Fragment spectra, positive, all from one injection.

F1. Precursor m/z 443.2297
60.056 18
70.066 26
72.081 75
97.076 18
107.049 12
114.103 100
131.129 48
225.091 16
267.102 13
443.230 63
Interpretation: Likely formula C23H30N4O5 ([M+H]+, ion C23H31N4O5+). RT = 2.8 min.
Peak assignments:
  443.230 C23H31N4O5+ precursor
  267.102 C17H15O3+
  225.091 C15H13O2+
  131.129 C5H15N4+
  114.103 C5H12N3+
  107.049 C7H7O+
  97.076 C5H9N2+
  72.081 C4H10N+
  70.066 C4H8N+

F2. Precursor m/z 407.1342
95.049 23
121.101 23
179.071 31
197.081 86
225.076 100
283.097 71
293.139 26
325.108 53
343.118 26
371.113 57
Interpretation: C20H23O9+ fits the precursor and fragments; [M+H]+ of C20H22O9. Structure not assigned. RT = 2.9 min.
Peak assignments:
  371.113 C20H19O7+ loss of 2 H2O
  343.118 C19H19O6+ loss of CH2O2 + H2O
  325.108 C19H17O5+ loss of CH6O4
  293.139 C16H21O5+
  283.097 C17H15O4+
  225.076 C11H13O5+
  197.081 C10H13O4+
  179.071 C10H11O3+
  95.049 C6H7O+

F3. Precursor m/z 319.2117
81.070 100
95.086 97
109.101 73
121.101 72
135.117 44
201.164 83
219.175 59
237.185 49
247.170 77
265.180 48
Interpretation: Likely formula C16H30O6 ([M+H]+, ion C16H31O6+). RT = 3.2 min.
Peak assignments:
  265.180 C16H25O3+ loss of 3 H2O
  247.170 C16H23O2+ loss of H8O4
  237.185 C15H25O2+ loss of CH6O4
  219.175 C15H23O+
  201.164 C15H21+
  135.117 C10H15+
  109.101 C8H13+
  95.086 C7H11+
  81.070 C6H9+
Chance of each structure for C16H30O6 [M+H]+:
  7,8-dihydroxyhexadecanedioic acid, O=C(O)CCCCCCCC(O)C(O)CCCCCC(=O)O, p=0.23
  something else, p=0.77

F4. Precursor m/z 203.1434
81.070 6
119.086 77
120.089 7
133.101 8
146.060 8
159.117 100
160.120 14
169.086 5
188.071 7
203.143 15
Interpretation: Composition C14H19O+; not identified further. RT = 2.7 min.
Peak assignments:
  203.143 C14H19O+ precursor
  159.117 C12H15+ loss of C2H4O
  133.101 C10H13+ loss of C4H6O
  119.086 C9H11+ loss of C5H8O
  81.070 C6H9+

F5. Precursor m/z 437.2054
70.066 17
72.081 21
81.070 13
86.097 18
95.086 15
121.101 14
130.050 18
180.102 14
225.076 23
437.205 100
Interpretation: Likely formula C23H30N2O5 ([M+Na]+, ion C23H30N2NaO5+). Another ion of the same compound would help confirm this. RT = 2.9 min.
Peak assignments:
  437.205 C23H30N2NaO5+ precursor
  225.076 C11H13O5+
  180.102 C10H14NO2+
  130.050 C5H8NO3+
  95.086 C7H11+
  86.097 C5H12N+
  81.070 C6H9+
  72.081 C4H10N+
  70.066 C4H8N+

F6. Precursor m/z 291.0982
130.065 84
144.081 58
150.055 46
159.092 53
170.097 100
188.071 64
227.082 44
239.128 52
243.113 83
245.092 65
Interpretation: Likely formula C14H14N2O5 ([M+H]+, ion C14H15N2O5+). RT = 2.7 min.
Peak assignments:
  245.092 C13H13N2O3+ loss of CH2O2
  227.082 C13H11N2O2+ loss of CH2O2 + H2O
  188.071 C11H10NO2+
  170.097 C12H12N+
  159.092 C10H11N2+
  150.055 C8H8NO2+
  144.081 C10H10N+
  130.065 C9H8N+
Chance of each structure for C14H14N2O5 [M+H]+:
  Malonyltryptophan, O=C(O)CC(=O)NC(Cc1c[nH]c2ccccc12)C(=O)O, p=0.11
  O=C(CO)C(=O)NC(Cc1c[nH]c2ccccc12)C(=O)O (in silico), p=0.03
  something else, p=0.86

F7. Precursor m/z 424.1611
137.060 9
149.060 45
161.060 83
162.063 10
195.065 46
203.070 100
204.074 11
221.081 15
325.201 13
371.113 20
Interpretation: Likely formula C20H22O9 ([M+NH4]+, ion C20H26NO9+). RT = 2.8 min.
Peak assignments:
  371.113 C20H19O7+ loss of 2 H2O + NH3
  221.081 C12H13O4+
  203.070 C12H11O3+
  195.065 C10H11O4+
  161.060 C10H9O2+
  149.060 C9H9O2+
  137.060 C8H9O2+
Chance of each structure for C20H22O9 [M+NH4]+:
  COc1cc(C(O)C(Oc2ccc(CCC(=O)O)cc2OC)C(=O)O)ccc1O (in silico), p=0.15
  COC(=O)C(c1ccc(O)c(OC)c1)C(CO)Oc1ccc(C(=O)O)cc1OC, p=0.03
  something else, p=0.82

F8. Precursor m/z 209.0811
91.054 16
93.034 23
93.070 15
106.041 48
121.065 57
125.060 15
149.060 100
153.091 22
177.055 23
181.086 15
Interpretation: Composition C11H13O4+; not identified further. RT = 3.0 min.
Peak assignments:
  181.086 C10H13O3+ loss of CO
  177.055 C10H9O3+ loss of CH4O
  153.091 C9H13O2+ loss of C2O2
  149.060 C9H9O2+ loss of C2H4O2
  125.060 C7H9O2+ loss of C4H4O2
  121.065 C8H9O+ loss of C3H4O3
  106.041 C7H6O+•
  93.070 C7H9+
  93.034 C6H5O+
  91.054 C7H7+

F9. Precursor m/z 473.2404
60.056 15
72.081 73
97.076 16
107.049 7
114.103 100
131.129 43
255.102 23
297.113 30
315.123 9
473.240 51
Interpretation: Likely formula C24H32N4O6 ([M+H]+, ion C24H33N4O6+). RT = 2.7 min.
Peak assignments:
  473.240 C24H33N4O6+ precursor
  315.123 C18H19O5+
  297.113 C18H17O4+
  255.102 C16H15O3+
  131.129 C5H15N4+
  114.103 C5H12N3+
  107.049 C7H7O+
  97.076 C5H9N2+
  72.081 C4H10N+

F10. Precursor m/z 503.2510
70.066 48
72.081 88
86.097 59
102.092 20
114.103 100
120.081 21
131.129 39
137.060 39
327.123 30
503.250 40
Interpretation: Likely formula C25H34N4O7 ([M+H]+, ion C25H35N4O7+). RT = 2.8 min.
Peak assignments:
  503.250 C25H35N4O7+ precursor
  327.123 C19H19O5+
  137.060 C8H9O2+
  131.129 C5H15N4+
  120.081 C8H10N+
  114.103 C5H12N3+
  102.092 C5H12NO+
  86.097 C5H12N+
  72.081 C4H10N+
  70.066 C4H8N+

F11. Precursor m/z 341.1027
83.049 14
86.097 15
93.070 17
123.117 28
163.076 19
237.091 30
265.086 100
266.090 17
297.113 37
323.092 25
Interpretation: Formula only (level 4): ion C19H17O6+; adduct uncertain. RT = 2.8 min.
Peak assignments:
  323.092 C19H15O5+ loss of H2O
  297.113 C18H17O4+ loss of CO2
  265.086 C17H13O3+ loss of C2H4O3
  237.091 C16H13O2+
  163.076 C10H11O2+
  93.070 C7H9+
  83.049 C5H7O+

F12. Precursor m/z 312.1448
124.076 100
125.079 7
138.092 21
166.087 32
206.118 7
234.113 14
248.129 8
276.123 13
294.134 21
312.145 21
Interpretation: Composition C15H22NO6+; not identified further. RT = 2.8 min.
Peak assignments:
  312.145 C15H22NO6+ precursor
  294.134 C15H20NO5+ loss of H2O
  276.123 C15H18NO4+ loss of 2 H2O
  248.129 C14H18NO3+ loss of CH2O2 + H2O
  234.113 C13H16NO3+ loss of C2H6O3
  206.118 C12H16NO2+
  166.087 C9H12NO2+
  138.092 C8H12NO+
  124.076 C7H10NO+

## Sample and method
Source: Mus musculus
Acquired on: Q Exactive
Study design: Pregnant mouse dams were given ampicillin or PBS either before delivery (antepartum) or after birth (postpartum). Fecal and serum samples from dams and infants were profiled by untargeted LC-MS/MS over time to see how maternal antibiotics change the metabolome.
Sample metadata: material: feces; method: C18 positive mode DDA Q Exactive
Data set: Maternal Infant Mouse Antibiotics
Keywords: antibiotics, milk
